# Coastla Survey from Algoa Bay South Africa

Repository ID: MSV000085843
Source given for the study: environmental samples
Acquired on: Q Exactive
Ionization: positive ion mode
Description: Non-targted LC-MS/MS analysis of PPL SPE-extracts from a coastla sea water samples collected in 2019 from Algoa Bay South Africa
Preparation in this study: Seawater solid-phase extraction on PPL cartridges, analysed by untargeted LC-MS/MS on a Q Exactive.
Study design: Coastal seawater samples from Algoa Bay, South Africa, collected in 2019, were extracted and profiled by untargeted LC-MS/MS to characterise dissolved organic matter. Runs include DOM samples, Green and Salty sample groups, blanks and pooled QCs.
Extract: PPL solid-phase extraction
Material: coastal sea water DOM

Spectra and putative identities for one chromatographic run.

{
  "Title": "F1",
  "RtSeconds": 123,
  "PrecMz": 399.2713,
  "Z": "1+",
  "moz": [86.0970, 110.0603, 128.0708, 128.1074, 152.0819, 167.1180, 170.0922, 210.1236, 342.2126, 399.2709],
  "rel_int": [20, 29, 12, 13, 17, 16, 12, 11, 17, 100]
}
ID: Formula only (level 4): ion C18H35N6O4+; adduct uncertain.
Peaks: 399.2709 = C18H35N6O4+ (precursor); 210.1236 = C10H16N3O2+; 170.0922 = C7H12N3O2+; 167.1180 = C9H15N2O+; 152.0819 = C7H10N3O+; 128.1074 = C7H14NO+; 128.0708 = C6H10NO2+; 110.0603 = C6H8NO+; 86.0970 = C5H12N+

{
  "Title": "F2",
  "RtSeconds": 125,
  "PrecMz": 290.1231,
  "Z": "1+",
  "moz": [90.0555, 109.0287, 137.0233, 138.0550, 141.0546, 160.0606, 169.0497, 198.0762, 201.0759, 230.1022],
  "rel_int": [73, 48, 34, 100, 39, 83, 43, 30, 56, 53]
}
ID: Ion formula C12H20NO7+; adduct and structure open. (p = 0.99).
Peaks: 230.1022 = C10H16NO5+; 201.0759 = C9H13O5+; 198.0762 = C9H12NO4+; 169.0497 = C8H9O4+; 160.0606 = C6H10NO4+; 141.0546 = C7H9O3+; 138.0550 = C7H8NO2+; 137.0233 = C7H5O3+; 109.0287 = C6H5O2+; 90.0555 = C3H8NO2+

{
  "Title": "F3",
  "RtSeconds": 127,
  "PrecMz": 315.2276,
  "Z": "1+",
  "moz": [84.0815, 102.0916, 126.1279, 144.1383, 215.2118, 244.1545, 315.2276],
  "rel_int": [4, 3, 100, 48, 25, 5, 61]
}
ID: Ion formula C16H31N2O4+; adduct and structure open. (p = 0.98).
Peaks: 315.2276 = C16H31N2O4+ (precursor); 244.1545 = C12H22NO4+; 215.2118 = C12H27N2O+; 144.1383 = C8H18NO+; 126.1279 = C8H16N+

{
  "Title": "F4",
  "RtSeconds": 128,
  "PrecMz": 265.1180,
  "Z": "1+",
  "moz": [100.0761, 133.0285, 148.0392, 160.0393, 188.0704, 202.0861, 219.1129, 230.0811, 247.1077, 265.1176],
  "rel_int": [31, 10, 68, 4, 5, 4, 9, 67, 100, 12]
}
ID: Likely formula C13H16N2O4 ([M+H]+, ion C13H17N2O4+). (p = 0.96).
Peaks: 265.1176 = C13H17N2O4+ (precursor); 247.1077 = C13H15N2O3+; 230.0811 = C13H12NO3+; 219.1129 = C12H15N2O2+; 202.0861 = C12H12NO2+; 188.0704 = C11H10NO2+; 148.0392 = C8H6NO2+; 133.0285 = C8H5O2+; 100.0761 = C5H10NO+

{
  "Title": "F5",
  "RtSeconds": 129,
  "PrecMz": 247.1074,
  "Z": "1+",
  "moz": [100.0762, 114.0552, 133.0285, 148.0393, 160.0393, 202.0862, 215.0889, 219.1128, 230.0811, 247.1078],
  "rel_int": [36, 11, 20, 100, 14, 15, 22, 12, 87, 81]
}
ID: Ion formula C13H15N2O3+; adduct and structure open. (p = 0.99).
Peaks: 247.1078 = C13H15N2O3+ (precursor); 230.0811 = C13H12NO3+; 219.1128 = C12H15N2O2+; 202.0862 = C12H12NO2+; 160.0393 = C9H6NO2+; 148.0393 = C8H6NO2+; 133.0285 = C8H5O2+; 114.0552 = C5H8NO2+; 100.0762 = C5H10NO+

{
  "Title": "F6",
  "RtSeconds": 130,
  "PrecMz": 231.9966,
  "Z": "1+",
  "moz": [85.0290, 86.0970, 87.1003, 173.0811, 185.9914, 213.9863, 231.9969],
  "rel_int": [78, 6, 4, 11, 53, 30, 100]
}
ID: Ion formula probably C8H11BrNO2+. (p = 0.67).
Peaks: 231.9969 = C8H11BrNO2+ (precursor); 213.9863 = C8H9BrNO+; 185.9914 = C7H9BrN+; 85.0290 = C4H5O2+

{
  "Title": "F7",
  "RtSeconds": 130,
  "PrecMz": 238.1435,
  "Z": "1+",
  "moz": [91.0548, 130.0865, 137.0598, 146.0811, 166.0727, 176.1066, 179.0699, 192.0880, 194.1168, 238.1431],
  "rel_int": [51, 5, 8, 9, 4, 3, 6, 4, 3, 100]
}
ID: Ion formula C13H20NO3+; adduct and structure open. (p = 0.99).
Peaks: 238.1431 = C13H20NO3+ (precursor); 179.0699 = C10H11O3+; 176.1066 = C11H14NO+; 146.0811 = C6H12NO3+; 137.0598 = C8H9O2+; 130.0865 = C6H12NO2+; 91.0548 = C7H7+

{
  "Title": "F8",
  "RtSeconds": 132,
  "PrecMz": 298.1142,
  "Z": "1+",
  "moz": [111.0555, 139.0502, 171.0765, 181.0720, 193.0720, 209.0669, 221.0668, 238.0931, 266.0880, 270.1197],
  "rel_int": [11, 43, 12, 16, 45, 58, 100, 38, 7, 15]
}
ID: Ion formula C11H16N5O5+; adduct and structure open. (p = 1.00).
Peaks: 270.1197 = C10H16N5O4+; 266.0880 = C10H12N5O4+; 238.0931 = C9H12N5O3+; 221.0668 = C9H9N4O3+; 209.0669 = C8H9N4O3+; 193.0720 = C8H9N4O2+; 181.0720 = C7H9N4O2+; 171.0765 = C7H11N2O3+; 139.0502 = C6H7N2O2+; 111.0555 = C5H7N2O+

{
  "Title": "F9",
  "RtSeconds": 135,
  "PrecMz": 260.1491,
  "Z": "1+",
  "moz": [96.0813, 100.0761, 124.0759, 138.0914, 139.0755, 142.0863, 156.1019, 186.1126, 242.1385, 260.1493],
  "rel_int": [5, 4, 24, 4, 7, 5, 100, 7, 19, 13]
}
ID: Likely formula C12H21NO5 ([M+H]+, ion C12H22NO5+). (p = 0.73).
Peaks: 260.1493 = C12H22NO5+ (precursor); 242.1385 = C12H20NO4+; 186.1126 = C9H16NO3+; 156.1019 = C8H14NO2+; 142.0863 = C7H12NO2+; 139.0755 = C8H11O2+; 138.0914 = C8H12NO+; 124.0759 = C7H10NO+; 96.0813 = C6H10N+

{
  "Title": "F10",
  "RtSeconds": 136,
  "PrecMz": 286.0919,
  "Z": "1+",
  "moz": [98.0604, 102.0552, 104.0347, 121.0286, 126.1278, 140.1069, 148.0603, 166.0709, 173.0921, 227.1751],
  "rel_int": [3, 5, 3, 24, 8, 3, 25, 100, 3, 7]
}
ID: Ion formula C12H16NO7+; adduct and structure open. Likely class: Benzene and substituted derivatives. (p = 1.00).
Peaks: 166.0709 = C5H12NO5+; 148.0603 = C5H10NO4+; 121.0286 = C7H5O2+; 102.0552 = C4H8NO2+

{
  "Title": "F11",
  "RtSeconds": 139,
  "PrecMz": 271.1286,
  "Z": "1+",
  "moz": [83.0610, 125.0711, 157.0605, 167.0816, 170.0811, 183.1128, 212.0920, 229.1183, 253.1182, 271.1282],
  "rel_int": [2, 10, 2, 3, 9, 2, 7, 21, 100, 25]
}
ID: Likely formula C12H18N2O5 ([M+H]+, ion C12H19N2O5+). (p = 0.84).
Peaks: 271.1282 = C12H19N2O5+ (precursor); 253.1182 = C12H17N2O4+; 229.1183 = C10H17N2O4+; 212.0920 = C10H14NO4+; 170.0811 = C8H12NO3+; 125.0711 = C6H9N2O+

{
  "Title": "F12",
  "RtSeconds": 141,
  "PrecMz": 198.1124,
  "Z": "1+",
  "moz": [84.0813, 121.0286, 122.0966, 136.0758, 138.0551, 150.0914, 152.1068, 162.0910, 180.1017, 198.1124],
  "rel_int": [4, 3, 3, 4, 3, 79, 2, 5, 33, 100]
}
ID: Likely formula C10H15NO3 ([M+H]+, ion C10H16NO3+). (p = 0.79).
Peaks: 198.1124 = C10H16NO3+ (precursor); 180.1017 = C10H14NO2+; 162.0910 = C10H12NO+; 150.0914 = C9H12NO+; 136.0758 = C8H10NO+; 122.0966 = C8H12N+; 121.0286 = C7H5O2+; 84.0813 = C5H10N+

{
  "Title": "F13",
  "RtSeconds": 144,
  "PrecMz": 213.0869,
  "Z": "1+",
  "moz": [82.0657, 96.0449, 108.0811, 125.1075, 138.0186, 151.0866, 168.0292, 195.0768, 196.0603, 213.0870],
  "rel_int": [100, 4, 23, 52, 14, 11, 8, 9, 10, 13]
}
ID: Ion formula C9H13N2O4+; adduct and structure open. (p = 0.99).
Peaks: 213.0870 = C9H13N2O4+ (precursor); 196.0603 = C9H10NO4+; 195.0768 = C9H11N2O3+; 168.0292 = C7H6NO4+; 151.0866 = C8H11N2O+; 138.0186 = C6H4NO3+; 125.1075 = C7H13N2+; 108.0811 = C7H10N+; 96.0449 = C5H6NO+; 82.0657 = C5H8N+

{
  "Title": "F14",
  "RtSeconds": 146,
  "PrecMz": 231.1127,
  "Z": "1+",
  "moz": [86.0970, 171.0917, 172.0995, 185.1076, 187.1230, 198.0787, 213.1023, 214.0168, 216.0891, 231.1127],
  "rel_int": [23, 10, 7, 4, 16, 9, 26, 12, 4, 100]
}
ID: Likely formula C13H14N2O2 ([M+H]+, ion C13H15N2O2+). (p = 0.84).
Peaks: 231.1127 = C13H15N2O2+ (precursor); 216.0891 = C12H12N2O2+•; 213.1023 = C13H13N2O+; 198.0787 = C12H10N2O+•; 187.1230 = C12H15N2+; 185.1076 = C12H13N2+; 172.0995 = C11H12N2+•; 171.0917 = C11H11N2+

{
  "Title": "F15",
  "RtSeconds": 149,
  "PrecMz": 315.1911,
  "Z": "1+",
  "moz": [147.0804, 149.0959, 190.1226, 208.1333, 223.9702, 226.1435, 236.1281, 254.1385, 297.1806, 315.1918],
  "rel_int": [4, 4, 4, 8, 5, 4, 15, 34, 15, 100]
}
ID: Ion formula C15H27N2O5+; adduct and structure open. (p = 0.93).
Peaks: 315.1918 = C15H27N2O5+ (precursor); 297.1806 = C15H25N2O4+; 254.1385 = C13H20NO4+; 236.1281 = C13H18NO3+; 226.1435 = C12H20NO3+; 208.1333 = C12H18NO2+; 190.1226 = C12H16NO+; 149.0959 = C10H13O+; 147.0804 = C10H11O+

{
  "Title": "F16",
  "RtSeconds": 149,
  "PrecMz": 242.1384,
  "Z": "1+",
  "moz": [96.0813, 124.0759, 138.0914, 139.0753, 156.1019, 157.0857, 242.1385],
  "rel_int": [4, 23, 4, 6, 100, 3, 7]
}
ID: Ion formula C12H20NO4+; adduct and structure open. (p = 1.00).
Peaks: 242.1385 = C12H20NO4+ (precursor); 156.1019 = C8H14NO2+; 139.0753 = C8H11O2+; 138.0914 = C8H12NO+; 124.0759 = C7H10NO+; 96.0813 = C6H10N+

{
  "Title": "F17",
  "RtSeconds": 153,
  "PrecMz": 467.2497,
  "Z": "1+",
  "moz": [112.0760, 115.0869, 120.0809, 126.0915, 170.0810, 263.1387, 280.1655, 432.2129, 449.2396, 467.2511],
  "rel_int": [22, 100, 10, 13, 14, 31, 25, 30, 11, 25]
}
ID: Likely formula C22H34N4O7 ([M+H]+, ion C22H35N4O7+). Likely class: Carboxylic acids and derivatives. (p = 0.99).
Peaks: 467.2511 = C22H35N4O7+ (precursor); 449.2396 = C22H33N4O6+; 432.2129 = C22H30N3O6+; 280.1655 = C14H22N3O3+; 263.1387 = C14H19N2O3+; 170.0810 = C8H12NO3+; 126.0915 = C7H12NO+; 120.0809 = C8H10N+; 115.0869 = C5H11N2O+; 112.0760 = C6H10NO+

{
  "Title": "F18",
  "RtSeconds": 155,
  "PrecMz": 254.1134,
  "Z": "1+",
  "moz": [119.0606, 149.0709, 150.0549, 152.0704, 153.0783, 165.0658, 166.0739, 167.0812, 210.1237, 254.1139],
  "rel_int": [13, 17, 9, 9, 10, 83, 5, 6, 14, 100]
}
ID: Likely formula C11H15N3O4 ([M+H]+, ion C11H16N3O4+). (p = 0.83).
Peaks: 254.1139 = C11H16N3O4+ (precursor); 210.1237 = C10H16N3O2+; 167.0812 = C8H11N2O2+; 165.0658 = C8H9N2O2+; 153.0783 = C8H11NO2+•; 152.0704 = C8H10NO2+; 150.0549 = C8H8NO2+; 149.0709 = C8H9N2O+; 119.0606 = C7H7N2+

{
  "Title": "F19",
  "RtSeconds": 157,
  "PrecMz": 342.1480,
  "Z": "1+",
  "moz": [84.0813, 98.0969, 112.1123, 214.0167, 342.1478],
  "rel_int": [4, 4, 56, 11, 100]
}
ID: Best structure, with high confidence: Sulpiride, CCN1CCCC1CNC(=O)c1cc(S(N)(=O)=O)ccc1OC (C15H23N3O4S, [M+H]+). Likely class: Benzene and substituted derivatives. (p = 0.97).
Peaks: 342.1478 = C15H24N3O4S+ (precursor); 214.0167 = C8H8NO4S+ (piece *C(=O)c1cc(S(N)(=O)=O)ccc1OC); 112.1123 = C7H14N+ (piece *CC1CCCN1CC); 98.0969 = C6H12N+ (piece *C1CCCN1CC); 84.0813 = C5H10N+
Candidates for C15H23N3O4S [M+H]+, with the chance of each: Sulpiride, CCN1CCCC1CNC(=O)c1cc(S(N)(=O)=O)ccc1OC: 97%; something else: 3%

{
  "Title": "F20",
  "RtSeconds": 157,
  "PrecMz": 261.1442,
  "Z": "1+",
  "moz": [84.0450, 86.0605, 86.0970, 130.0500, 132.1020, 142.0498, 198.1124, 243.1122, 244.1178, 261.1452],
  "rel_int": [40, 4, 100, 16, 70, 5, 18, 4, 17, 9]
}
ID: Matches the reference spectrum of gamma-Glutamylleucine. Formula C11H20N2O5, ion [M+H]+, structure CC(C)CC(NC(=O)CCC(N)C(=O)O)C(=O)O. Stereochemistry is not determined. Compound class: Carboxylic acids and derivatives.
Peaks: 261.1452 = C11H21N2O5+ (precursor); 244.1178 = C11H18NO5+; 198.1124 = C10H16NO3+; 142.0498 = C6H8NO3+; 132.1020 = C6H14NO2+; 130.0500 = C5H8NO3+; 86.0970 = C5H12N+; 86.0605 = C4H8NO+; 84.0450 = C4H6NO+

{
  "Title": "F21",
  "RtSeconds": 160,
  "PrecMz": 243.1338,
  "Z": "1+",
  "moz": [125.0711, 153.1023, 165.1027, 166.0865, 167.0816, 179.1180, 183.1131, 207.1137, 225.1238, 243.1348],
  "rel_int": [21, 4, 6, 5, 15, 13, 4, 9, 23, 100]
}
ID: Ion formula C11H19N2O4+; adduct and structure open. (p = 0.97).
Peaks: 243.1348 = C11H19N2O4+ (precursor); 225.1238 = C11H17N2O3+; 207.1137 = C11H15N2O2+; 183.1131 = C9H15N2O2+; 179.1180 = C10H15N2O+; 167.0816 = C8H11N2O2+; 166.0865 = C9H12NO2+; 165.1027 = C9H13N2O+; 153.1023 = C8H13N2O+; 125.0711 = C6H9N2O+

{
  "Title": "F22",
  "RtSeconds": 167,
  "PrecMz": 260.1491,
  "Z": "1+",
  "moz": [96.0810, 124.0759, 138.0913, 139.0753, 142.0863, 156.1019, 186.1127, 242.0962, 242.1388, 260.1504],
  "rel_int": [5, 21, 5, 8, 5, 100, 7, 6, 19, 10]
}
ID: Likely formula C12H21NO5 ([M+H]+, ion C12H22NO5+). (p = 0.72).
Peaks: 260.1504 = C12H22NO5+ (precursor); 242.1388 = C12H20NO4+; 186.1127 = C9H16NO3+; 156.1019 = C8H14NO2+; 142.0863 = C7H12NO2+; 139.0753 = C8H11O2+; 138.0913 = C8H12NO+; 124.0759 = C7H10NO+; 96.0810 = C6H10N+

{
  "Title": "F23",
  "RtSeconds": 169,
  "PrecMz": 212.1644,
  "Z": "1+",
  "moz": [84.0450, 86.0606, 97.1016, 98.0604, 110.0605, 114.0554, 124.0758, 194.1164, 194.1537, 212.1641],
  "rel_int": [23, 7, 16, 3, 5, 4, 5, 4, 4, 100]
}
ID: Ion formula C12H22NO2+; adduct and structure open. (p = 0.98).
Peaks: 212.1641 = C12H22NO2+ (precursor); 194.1537 = C12H20NO+; 124.0758 = C7H10NO+; 114.0554 = C5H8NO2+; 110.0605 = C6H8NO+; 98.0604 = C5H8NO+; 97.1016 = C7H13+; 86.0606 = C4H8NO+; 84.0450 = C4H6NO+

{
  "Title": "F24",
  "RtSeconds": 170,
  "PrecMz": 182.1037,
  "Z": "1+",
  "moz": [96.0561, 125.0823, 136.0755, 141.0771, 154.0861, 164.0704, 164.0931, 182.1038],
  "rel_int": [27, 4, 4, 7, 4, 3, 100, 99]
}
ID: Likely formula C7H11N5O ([M+H]+, ion C7H12N5O+). (p = 0.87).
Peaks: 182.1038 = C7H12N5O+ (precursor); 164.0931 = C7H10N5+; 141.0771 = C5H9N4O+; 96.0561 = C4H6N3+
Candidates for C7H11N5O [M+H]+, with the chance of each: 6-Methyltetrahydropterin, CC1CNc2[nH]c(N)nc(=O)c2N1: 35%; 2-(methylamino)-5,6,7,8-tetrahydro-3H-pteridin-4-one, CNc1nc2c(c(=O)[nH]1)NCCN2: 5%; something else: 60%

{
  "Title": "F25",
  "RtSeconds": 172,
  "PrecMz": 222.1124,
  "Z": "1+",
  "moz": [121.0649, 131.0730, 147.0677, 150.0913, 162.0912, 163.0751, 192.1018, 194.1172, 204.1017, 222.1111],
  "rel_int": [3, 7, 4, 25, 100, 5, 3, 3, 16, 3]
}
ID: Ion formula C12H16NO3+; adduct and structure open. (p = 0.99).
Peaks: 222.1111 = C12H16NO3+ (precursor); 204.1017 = C12H14NO2+; 163.0751 = C10H11O2+; 162.0912 = C10H12NO+; 150.0913 = C9H12NO+

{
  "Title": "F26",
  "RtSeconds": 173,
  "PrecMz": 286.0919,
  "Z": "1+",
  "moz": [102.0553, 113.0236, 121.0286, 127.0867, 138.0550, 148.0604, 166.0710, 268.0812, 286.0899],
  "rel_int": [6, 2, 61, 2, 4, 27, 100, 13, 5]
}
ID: Likely formula C12H15NO7 ([M+H]+, ion C12H16NO7+). Likely class: Benzene and substituted derivatives. (p = 0.99).
Peaks: 286.0899 = C12H16NO7+ (precursor); 268.0812 = C12H14NO6+; 166.0710 = C5H12NO5+; 148.0604 = C5H10NO4+; 138.0550 = C7H8NO2+; 121.0286 = C7H5O2+; 102.0553 = C4H8NO2+

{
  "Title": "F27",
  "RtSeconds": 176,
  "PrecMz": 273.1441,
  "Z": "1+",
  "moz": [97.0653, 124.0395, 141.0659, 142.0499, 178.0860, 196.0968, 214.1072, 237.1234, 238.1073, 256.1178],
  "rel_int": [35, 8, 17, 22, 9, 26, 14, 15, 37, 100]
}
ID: Ion formula C12H21N2O5+; adduct and structure open. Likely class: Carboxylic acids and derivatives. (p = 0.98).
Peaks: 256.1178 = C12H18NO5+; 238.1073 = C12H16NO4+; 237.1234 = C12H17N2O3+; 214.1072 = C10H16NO4+; 196.0968 = C10H14NO3+; 178.0860 = C10H12NO2+; 142.0499 = C6H8NO3+; 141.0659 = C6H9N2O2+; 124.0395 = C6H6NO2+; 97.0653 = C6H9O+

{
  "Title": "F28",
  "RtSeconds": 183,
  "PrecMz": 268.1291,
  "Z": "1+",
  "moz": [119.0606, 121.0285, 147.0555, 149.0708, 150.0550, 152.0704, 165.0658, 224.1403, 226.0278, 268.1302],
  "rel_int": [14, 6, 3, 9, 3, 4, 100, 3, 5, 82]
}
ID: Ion formula probably C12H18N3O4+. (p = 0.63).
Peaks: 268.1302 = C12H18N3O4+ (precursor); 165.0658 = C8H9N2O2+; 152.0704 = C8H10NO2+; 149.0708 = C8H9N2O+; 121.0285 = C7H5O2+; 119.0606 = C7H7N2+

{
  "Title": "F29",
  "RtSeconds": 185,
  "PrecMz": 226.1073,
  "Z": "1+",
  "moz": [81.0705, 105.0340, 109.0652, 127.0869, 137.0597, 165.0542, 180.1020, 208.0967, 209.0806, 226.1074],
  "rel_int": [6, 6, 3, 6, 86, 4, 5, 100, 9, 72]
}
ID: Likely formula C11H15NO4 ([M+H]+, ion C11H16NO4+). (p = 0.89).
Peaks: 226.1074 = C11H16NO4+ (precursor); 209.0806 = C11H13O4+; 208.0967 = C11H14NO3+; 180.1020 = C10H14NO2+; 137.0597 = C8H9O2+; 105.0340 = C7H5O+; 81.0705 = C6H9+

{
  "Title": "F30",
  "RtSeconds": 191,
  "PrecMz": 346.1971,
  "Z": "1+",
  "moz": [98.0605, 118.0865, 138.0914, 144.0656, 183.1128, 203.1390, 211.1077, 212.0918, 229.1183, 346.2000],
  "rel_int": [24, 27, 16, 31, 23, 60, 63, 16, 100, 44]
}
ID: Likely formula C15H27N3O6 ([M+H]+, ion C15H28N3O6+). Likely class: Carboxylic acids and derivatives. (p = 1.00).
Peaks: 346.2000 = C15H28N3O6+ (precursor); 229.1183 = C10H17N2O4+; 212.0918 = C10H14NO4+; 211.1077 = C10H15N2O3+; 203.1390 = C9H19N2O3+; 183.1128 = C9H15N2O2+; 144.0656 = C6H10NO3+; 138.0914 = C8H12NO+; 118.0865 = C5H12NO2+; 98.0605 = C5H8NO+

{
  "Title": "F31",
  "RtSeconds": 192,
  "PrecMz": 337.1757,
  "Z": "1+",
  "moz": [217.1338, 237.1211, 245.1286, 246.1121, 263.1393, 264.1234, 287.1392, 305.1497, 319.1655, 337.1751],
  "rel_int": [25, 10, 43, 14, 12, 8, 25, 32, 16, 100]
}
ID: Ion formula probably C17H25N2O5+. (p = 0.79).
Peaks: 337.1751 = C17H25N2O5+ (precursor); 319.1655 = C17H23N2O4+; 305.1497 = C16H21N2O4+; 287.1392 = C16H19N2O3+; 264.1234 = C14H18NO4+; 263.1393 = C14H19N2O3+; 246.1121 = C14H16NO3+; 245.1286 = C14H17N2O2+; 217.1338 = C13H17N2O+

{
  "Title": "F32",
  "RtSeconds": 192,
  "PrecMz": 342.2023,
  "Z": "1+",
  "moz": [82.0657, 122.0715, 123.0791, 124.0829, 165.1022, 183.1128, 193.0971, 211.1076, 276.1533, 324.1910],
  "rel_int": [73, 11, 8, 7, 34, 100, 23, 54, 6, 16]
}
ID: Ion formula C16H28N3O5+; adduct and structure open. (p = 0.98).
Peaks: 211.1076 = C10H15N2O3+; 193.0971 = C10H13N2O2+; 183.1128 = C9H15N2O2+; 165.1022 = C9H13N2O+; 122.0715 = C6H8N3+; 82.0657 = C5H8N+

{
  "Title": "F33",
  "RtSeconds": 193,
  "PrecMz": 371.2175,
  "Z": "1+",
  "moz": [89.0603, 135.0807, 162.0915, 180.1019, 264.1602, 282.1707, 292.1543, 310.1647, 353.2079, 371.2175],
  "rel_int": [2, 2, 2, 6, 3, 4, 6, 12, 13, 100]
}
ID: Ion formula probably C18H31N2O6+. (p = 0.62).
Peaks: 371.2175 = C18H31N2O6+ (precursor); 353.2079 = C18H29N2O5+; 310.1647 = C16H24NO5+; 292.1543 = C16H22NO4+; 282.1707 = C15H24NO4+; 264.1602 = C15H22NO3+; 180.1019 = C10H14NO2+; 162.0915 = C10H12NO+; 135.0807 = C9H11O+; 89.0603 = C4H9O2+

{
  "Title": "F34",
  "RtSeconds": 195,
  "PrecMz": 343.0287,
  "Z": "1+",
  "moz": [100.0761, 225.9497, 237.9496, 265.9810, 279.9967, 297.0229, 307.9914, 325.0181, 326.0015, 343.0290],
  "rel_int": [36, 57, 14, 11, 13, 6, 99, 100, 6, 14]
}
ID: Likely formula C13H15BrN2O4 ([M+H]+, ion C13H16BrN2O4+). Likely class: Benzene and substituted derivatives. (p = 0.95).
Peaks: 343.0290 = C13H16BrN2O4+ (precursor); 325.0181 = C13H14BrN2O3+; 307.9914 = C13H11BrNO3+; 297.0229 = C12H14BrN2O2+; 279.9967 = C12H11BrNO2+; 265.9810 = C11H9BrNO2+; 237.9496 = C9H5BrNO2+; 225.9497 = C8H5BrNO2+; 100.0761 = C5H10NO+

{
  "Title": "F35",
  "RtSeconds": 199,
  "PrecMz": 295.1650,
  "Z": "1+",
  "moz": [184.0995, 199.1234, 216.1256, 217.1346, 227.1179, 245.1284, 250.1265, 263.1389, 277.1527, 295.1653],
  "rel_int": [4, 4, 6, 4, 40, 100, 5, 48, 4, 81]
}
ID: Ion formula probably C15H23N2O4+. (p = 0.81).
Peaks: 295.1653 = C15H23N2O4+ (precursor); 263.1389 = C14H19N2O3+; 245.1284 = C14H17N2O2+; 227.1179 = C14H15N2O+; 217.1346 = C13H17N2O+

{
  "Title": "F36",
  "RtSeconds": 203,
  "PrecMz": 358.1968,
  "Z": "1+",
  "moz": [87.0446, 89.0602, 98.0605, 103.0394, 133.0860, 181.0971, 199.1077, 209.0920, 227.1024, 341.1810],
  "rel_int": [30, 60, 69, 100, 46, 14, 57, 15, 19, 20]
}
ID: Likely formula C16H27N3O6 ([M+H]+, ion C16H28N3O6+). (p = 0.73).
Peaks: 227.1024 = C10H15N2O4+; 209.0920 = C10H13N2O3+; 199.1077 = C9H15N2O3+; 181.0971 = C9H13N2O2+; 133.0860 = C6H13O3+; 103.0394 = C4H7O3+; 98.0605 = C5H8NO+; 89.0602 = C4H9O2+; 87.0446 = C4H7O2+

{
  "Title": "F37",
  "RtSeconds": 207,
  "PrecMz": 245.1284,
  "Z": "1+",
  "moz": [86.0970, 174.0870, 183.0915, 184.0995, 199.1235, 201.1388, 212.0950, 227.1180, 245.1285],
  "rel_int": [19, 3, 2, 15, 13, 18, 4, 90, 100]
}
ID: Ion formula C14H17N2O2+; adduct and structure open. (p = 1.00).
Peaks: 245.1285 = C14H17N2O2+ (precursor); 227.1180 = C14H15N2O+; 201.1388 = C13H17N2+; 199.1235 = C13H15N2+; 184.0995 = C12H12N2+•; 86.0970 = C5H12N+

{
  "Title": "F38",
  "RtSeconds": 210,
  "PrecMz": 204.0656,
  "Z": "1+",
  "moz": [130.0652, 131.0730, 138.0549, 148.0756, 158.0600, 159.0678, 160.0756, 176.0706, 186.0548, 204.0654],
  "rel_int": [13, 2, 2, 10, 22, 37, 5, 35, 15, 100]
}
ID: Likely formula C11H9NO3 ([M+H]+, ion C11H10NO3+). (p = 0.82).
Peaks: 204.0654 = C11H10NO3+ (precursor); 186.0548 = C11H8NO2+; 176.0706 = C10H10NO2+; 160.0756 = C10H10NO+; 159.0678 = C10H9NO+•; 158.0600 = C10H8NO+; 148.0756 = C9H10NO+; 138.0549 = C7H8NO2+; 130.0652 = C9H8N+
